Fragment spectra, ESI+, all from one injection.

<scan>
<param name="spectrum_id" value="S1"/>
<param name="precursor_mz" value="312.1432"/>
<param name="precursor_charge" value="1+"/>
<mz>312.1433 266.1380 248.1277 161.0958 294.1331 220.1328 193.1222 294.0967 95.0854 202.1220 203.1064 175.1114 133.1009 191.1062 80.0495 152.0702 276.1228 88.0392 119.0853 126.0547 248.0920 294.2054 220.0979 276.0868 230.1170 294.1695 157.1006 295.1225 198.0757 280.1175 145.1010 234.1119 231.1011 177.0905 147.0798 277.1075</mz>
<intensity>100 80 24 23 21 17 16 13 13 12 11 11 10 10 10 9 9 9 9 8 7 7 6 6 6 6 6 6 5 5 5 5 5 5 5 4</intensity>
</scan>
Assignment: 3-Pyrrolidineacetic acid, 2-carboxy-4-[(1Z,3E,5R)-5-carboxy-1-methyl-1,3-hexadien-1-yl]-, (2S,3S,4S)-, C15H21NO6, [M+H]+, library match (level 2). SMILES CC(=CC=CC(C)C(=O)O)C1CNC(C(=O)O)C1CC(=O)O. (Organic acids and derivatives / Carboxylic acids and derivatives). RT 3.3 min.
Peaks:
- 80.0495 C5H6N+
- 88.0392 C3H6NO2+
- 95.0854 C7H11+
- 119.0853 C9H11+
- 126.0547 C6H8NO2+
- 147.0798 C10H11O+
- 152.0702 C8H10NO2+
- 157.1006 C12H13+
- 161.0958 C11H13O+
- 175.1114 C12H15O+
- 177.0905 C11H13O2+
- 191.1062 C12H15O2+
- 193.1222 C12H17O2+
- 198.0757 C9H12NO4+
- 202.1220 C13H16NO+
- 203.1064 C13H15O2+
- 220.1328 C13H18NO2+ loss of C2H4O4
- 230.1170 C14H16NO2+ loss of CH6O4
- 231.1011 C14H15O3+ loss of CH7NO3
- 248.1277 C14H18NO3+ loss of CH2O2 + H2O
- 266.1380 C14H20NO4+ loss of CH2O2
- 276.1228 C15H18NO4+ loss of 2 H2O
- 294.1331 C15H20NO5+ loss of H2O
- 312.1433 C15H22NO6+ precursor

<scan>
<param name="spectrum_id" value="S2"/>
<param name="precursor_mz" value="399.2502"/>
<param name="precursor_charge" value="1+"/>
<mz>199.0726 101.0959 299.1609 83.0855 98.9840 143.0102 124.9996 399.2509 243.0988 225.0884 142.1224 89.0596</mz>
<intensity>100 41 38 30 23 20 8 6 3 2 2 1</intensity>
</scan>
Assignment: Neutral formula C18H39O7P ([M+H]+); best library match Tri(butoxyethyl)phosphate, SMILES CCCCOCCOP(=O)(OCCOCCCC)OCCOCCCC. Stereochemistry is not determined. RT 10.4 min.
Peaks:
- 83.0855 C6H11+
- 98.9840 H4O4P+
- 101.0959 C6H13O+ (*CCOCCCC)
- 124.9996 C2H6O4P+
- 143.0102 C2H8O5P+
- 199.0726 C6H16O5P+
- 225.0884 C8H18O5P+
- 243.0988 C8H20O6P+
- 299.1609 C12H28O6P+ (*OP(=O)(OCCOCCCC)OCCOCCCC)
- 399.2509 C18H40O7P+ precursor

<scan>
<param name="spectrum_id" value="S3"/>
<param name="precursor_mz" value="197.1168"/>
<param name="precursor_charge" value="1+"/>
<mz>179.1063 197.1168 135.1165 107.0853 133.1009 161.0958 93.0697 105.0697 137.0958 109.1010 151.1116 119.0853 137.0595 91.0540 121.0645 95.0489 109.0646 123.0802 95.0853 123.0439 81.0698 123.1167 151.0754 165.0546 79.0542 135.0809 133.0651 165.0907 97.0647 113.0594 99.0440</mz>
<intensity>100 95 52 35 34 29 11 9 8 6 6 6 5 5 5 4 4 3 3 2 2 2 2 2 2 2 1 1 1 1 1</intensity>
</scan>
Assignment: [M+H]+ of Loliolide (C11H16O3); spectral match. CC1(C)CC(O)CC2(C)OC(=O)C=C12 A positional isomer or stereoisomer could give the same spectrum. Class: Organoheterocyclic compounds / Benzofurans. RT 4.9 min.
Peaks:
- 79.0542 C6H7+
- 81.0698 C6H9+
- 91.0540 C7H7+
- 93.0697 C7H9+
- 95.0489 C6H7O+
- 95.0853 C7H11+
- 99.0440 C5H7O2+ loss of C6H10O
- 105.0697 C8H9+ loss of C3H8O3
- 107.0853 C8H11+ loss of C3H6O3
- 109.0646 C7H9O+ loss of C4H8O2
- 109.1010 C8H13+ loss of C3H4O3
- 113.0594 C6H9O2+ loss of C5H8O
- 119.0853 C9H11+ loss of C2H6O3
- 121.0645 C8H9O+ loss of C3H8O2
- 123.0439 C7H7O2+ loss of C4H10O
- 123.0802 C8H11O+ loss of C3H6O2
- 123.1167 C9H15+ loss of C2H2O3
- 135.0809 C9H11O+ loss of C2H6O2
- 135.1165 C10H15+ loss of CH2O3
- 137.0595 C8H9O2+ loss of C3H8O
- 137.0958 C9H13O+ loss of C2H4O2
- 151.0754 C9H11O2+ loss of C2H6O
- 151.1116 C10H15O+ loss of CH2O2
- 161.0958 C11H13O+ loss of 2 H2O
- 179.1063 C11H15O2+ loss of H2O
- 197.1168 C11H17O3+ precursor

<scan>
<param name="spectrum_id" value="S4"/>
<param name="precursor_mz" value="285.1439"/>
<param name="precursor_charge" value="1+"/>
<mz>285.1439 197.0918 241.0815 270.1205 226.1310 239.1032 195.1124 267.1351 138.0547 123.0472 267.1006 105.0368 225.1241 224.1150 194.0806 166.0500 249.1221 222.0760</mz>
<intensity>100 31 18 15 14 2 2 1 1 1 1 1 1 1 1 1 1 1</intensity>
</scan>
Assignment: [M+H]+, C13H20N2O5, CC=CNC1=C(OC)C(=NCC(=O)O)CC(O)(CO)C1, Palythene [level 2] Could also be CCC=NC1=C(OC)C(=NCC(=O)O)CC(O)(CO)C1. RT 1.4 min.
Peaks:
- 138.0547 C7H8NO2+
- 195.1124 C10H15N2O2+ loss of C3H6O3
- 197.0918 C9H13N2O3+ loss of C4H8O2
- 226.1310 C11H18N2O3+•
- 239.1032 C11H15N2O4+ loss of C2H6O
- 241.0815 C10H13N2O5+ loss of C3H8
- 270.1205 C12H18N2O5+•
- 285.1439 C13H21N2O5+ precursor

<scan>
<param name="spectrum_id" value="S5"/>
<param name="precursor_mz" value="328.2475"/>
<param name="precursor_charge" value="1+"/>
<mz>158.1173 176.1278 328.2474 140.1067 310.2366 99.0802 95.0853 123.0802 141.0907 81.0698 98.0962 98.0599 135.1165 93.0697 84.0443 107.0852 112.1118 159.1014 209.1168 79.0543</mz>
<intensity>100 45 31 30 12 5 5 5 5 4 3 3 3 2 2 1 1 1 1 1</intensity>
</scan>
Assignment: [M+H]+ of C18H33NO4; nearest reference CC(C)CC1NC(=O)CCCCCCCC(C)OC(=O)CC1O, or a close isomer. RT 8.8 min.
Peaks:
- 107.0852 C8H11+
- 112.1118 C7H14N+
- 123.0802 C8H11O+
- 135.1165 C10H15+
- 140.1067 C8H14NO+
- 158.1173 C8H16NO2+
- 176.1278 C8H18NO3+
- 310.2366 C18H32NO3+ loss of H2O
- 328.2474 C18H34NO4+ precursor

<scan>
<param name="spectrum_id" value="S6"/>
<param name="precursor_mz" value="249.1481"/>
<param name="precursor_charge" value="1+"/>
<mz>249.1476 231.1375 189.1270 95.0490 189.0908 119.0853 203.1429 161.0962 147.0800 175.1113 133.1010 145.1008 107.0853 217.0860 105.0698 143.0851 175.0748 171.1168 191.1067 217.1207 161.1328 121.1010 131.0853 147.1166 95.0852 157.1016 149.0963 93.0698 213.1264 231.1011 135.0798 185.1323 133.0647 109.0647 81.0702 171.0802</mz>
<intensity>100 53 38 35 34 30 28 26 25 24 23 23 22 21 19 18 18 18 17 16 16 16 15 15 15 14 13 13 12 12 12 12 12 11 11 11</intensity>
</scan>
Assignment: Ion C15H21O3+; neutral C15H20O3, RDBE 6; structure open. RT 8.2 min.
Peaks:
- 81.0702 C6H9+
- 93.0698 C7H9+
- 95.0490 C6H7O+
- 95.0852 C7H11+
- 105.0698 C8H9+
- 107.0853 C8H11+
- 109.0647 C7H9O+
- 119.0853 C9H11+
- 121.1010 C9H13+
- 131.0853 C10H11+
- 133.0647 C9H9O+
- 135.0798 C9H11O+
- 143.0851 C11H11+
- 147.0800 C10H11O+
- 147.1166 C11H15+
- 149.0963 C10H13O+
- 157.1016 C12H13+ loss of C3H8O3
- 161.0962 C11H13O+ loss of C4H8O2
- 161.1328 C12H17+ loss of C3H4O3
- 171.0802 C12H11O+ loss of C3H10O2
- 171.1168 C13H15+ loss of C2H6O3
- 175.0748 C11H11O2+ loss of C4H10O
- 175.1113 C12H15O+ loss of C3H6O2
- 185.1323 C14H17+ loss of CH2O2 + H2O
- 189.0908 C12H13O2+ loss of C3H8O
- 189.1270 C13H17O+ loss of C2H4O2
- 191.1067 C12H15O2+ loss of C3H6O
- 203.1429 C14H19O+ loss of CH2O2
- 213.1264 C15H17O+ loss of 2 H2O
- 231.1375 C15H19O2+ loss of H2O
- 249.1476 C15H21O3+ precursor

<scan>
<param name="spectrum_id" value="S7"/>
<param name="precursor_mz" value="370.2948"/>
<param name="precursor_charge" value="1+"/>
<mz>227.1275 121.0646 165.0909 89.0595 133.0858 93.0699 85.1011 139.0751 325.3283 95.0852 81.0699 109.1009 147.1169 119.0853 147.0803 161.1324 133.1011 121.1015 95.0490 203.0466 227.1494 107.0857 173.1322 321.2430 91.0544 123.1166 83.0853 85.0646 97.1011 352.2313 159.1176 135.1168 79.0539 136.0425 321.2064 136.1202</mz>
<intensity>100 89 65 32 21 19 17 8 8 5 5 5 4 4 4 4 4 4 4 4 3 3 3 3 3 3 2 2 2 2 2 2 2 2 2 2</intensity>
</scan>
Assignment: [M+NH4]+ of C21H36O4. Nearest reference: MG 18:3; the fit is partial. Class: monoacylglycerol. RT 10.8 min.
Peaks:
- 85.1011 C6H13+
- 93.0699 C7H9+
- 95.0490 C6H7O+
- 121.0646 C8H9O+
- 139.0751 C8H11O2+
- 147.0803 C10H11O+
- 165.0909 C10H13O2+
- 227.1275 C12H19O4+

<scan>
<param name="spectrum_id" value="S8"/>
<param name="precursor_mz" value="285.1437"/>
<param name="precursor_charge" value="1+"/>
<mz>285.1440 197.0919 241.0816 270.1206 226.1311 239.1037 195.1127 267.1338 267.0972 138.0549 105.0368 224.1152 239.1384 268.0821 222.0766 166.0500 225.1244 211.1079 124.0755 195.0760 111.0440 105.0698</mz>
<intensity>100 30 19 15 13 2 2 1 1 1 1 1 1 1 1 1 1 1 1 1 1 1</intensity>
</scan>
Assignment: C13H20N2O5, seen as [M+H]+. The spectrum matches Palythene, CC=CNC1=C(OC)C(=NCC(=O)O)CC(O)(CO)C1 (MSI level 2). The isomer CCC=NC1=C(OC)C(=NCC(=O)O)CC(O)(CO)C1 fits about as well. Belongs to Organic acids and derivatives / Carboxylic acids and derivatives. RT 1.3 min.
Peaks:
- 138.0549 C7H8NO2+
- 195.1127 C10H15N2O2+ loss of C3H6O3
- 197.0919 C9H13N2O3+ loss of C4H8O2
- 226.1311 C11H18N2O3+•
- 241.0816 C10H13N2O5+ loss of C3H8
- 267.1338 C13H19N2O4+ loss of H2O
- 270.1206 C12H18N2O5+•
- 285.1440 C13H21N2O5+ precursor

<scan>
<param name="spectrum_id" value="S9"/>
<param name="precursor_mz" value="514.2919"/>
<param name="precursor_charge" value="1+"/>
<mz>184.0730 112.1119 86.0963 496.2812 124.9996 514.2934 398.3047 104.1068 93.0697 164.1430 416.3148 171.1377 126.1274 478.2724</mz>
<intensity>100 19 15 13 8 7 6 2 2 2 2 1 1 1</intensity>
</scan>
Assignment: lysophosphatidylcholine; LPC 18:5; C26H44NO7P; [M+H]+. RT 9.2 min.
Peaks:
- 86.0963 C5H12N+
- 112.1119 C7H14N+
- 124.9996 C2H6O4P+
- 184.0730 C5H15NO4P+
- 496.2812 C26H43NO6P+ loss of H2O
- 514.2934 C26H45NO7P+ precursor

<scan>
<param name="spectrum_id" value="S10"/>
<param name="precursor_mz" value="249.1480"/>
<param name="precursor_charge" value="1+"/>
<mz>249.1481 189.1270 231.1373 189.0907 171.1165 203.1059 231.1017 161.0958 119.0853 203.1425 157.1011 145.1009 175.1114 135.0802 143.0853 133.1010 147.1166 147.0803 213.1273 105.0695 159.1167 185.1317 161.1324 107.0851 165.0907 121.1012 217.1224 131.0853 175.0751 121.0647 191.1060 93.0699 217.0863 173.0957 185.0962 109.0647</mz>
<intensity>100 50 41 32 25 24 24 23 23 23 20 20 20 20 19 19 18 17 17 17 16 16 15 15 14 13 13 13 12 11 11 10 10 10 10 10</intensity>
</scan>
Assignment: Level 3: C15H20O3 | [M+H]+ | parthenolide or isomer | C=C1C(=O)OC2C1CCC(C)=CCCC1(C)OC21 Ambiguous: Damsin (C=C1C(=O)OC2C1CCC(C)C1CCC(=O)C12C) fits too. Compound class: Lipids and lipid-like molecules > Prenol lipids. RT 7.3 min.
Peaks:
- 93.0699 C7H9+
- 105.0695 C8H9+
- 107.0851 C8H11+
- 109.0647 C7H9O+
- 119.0853 C9H11+
- 121.0647 C8H9O+
- 121.1012 C9H13+
- 131.0853 C10H11+
- 143.0853 C11H11+
- 147.0803 C10H11O+
- 147.1166 C11H15+
- 157.1011 C12H13+ loss of C3H8O3
- 159.1167 C12H15+ loss of C3H6O3
- 161.0958 C11H13O+ loss of C4H8O2
- 161.1324 C12H17+ loss of C3H4O3
- 171.1165 C13H15+ loss of C2H6O3
- 173.0957 C12H13O+ loss of C3H8O2
- 175.0751 C11H11O2+ loss of C4H10O
- 175.1114 C12H15O+ loss of C3H6O2
- 185.1317 C14H17+ loss of CH2O2 + H2O
- 189.0907 C12H13O2+ loss of C3H8O
- 189.1270 C13H17O+ loss of C2H4O2
- 191.1060 C12H15O2+ loss of C3H6O
- 203.1059 C13H15O2+ loss of C2H6O
- 203.1425 C14H19O+ loss of CH2O2
- 213.1273 C15H17O+ loss of 2 H2O
- 231.1373 C15H19O2+ loss of H2O
- 249.1481 C15H21O3+ precursor
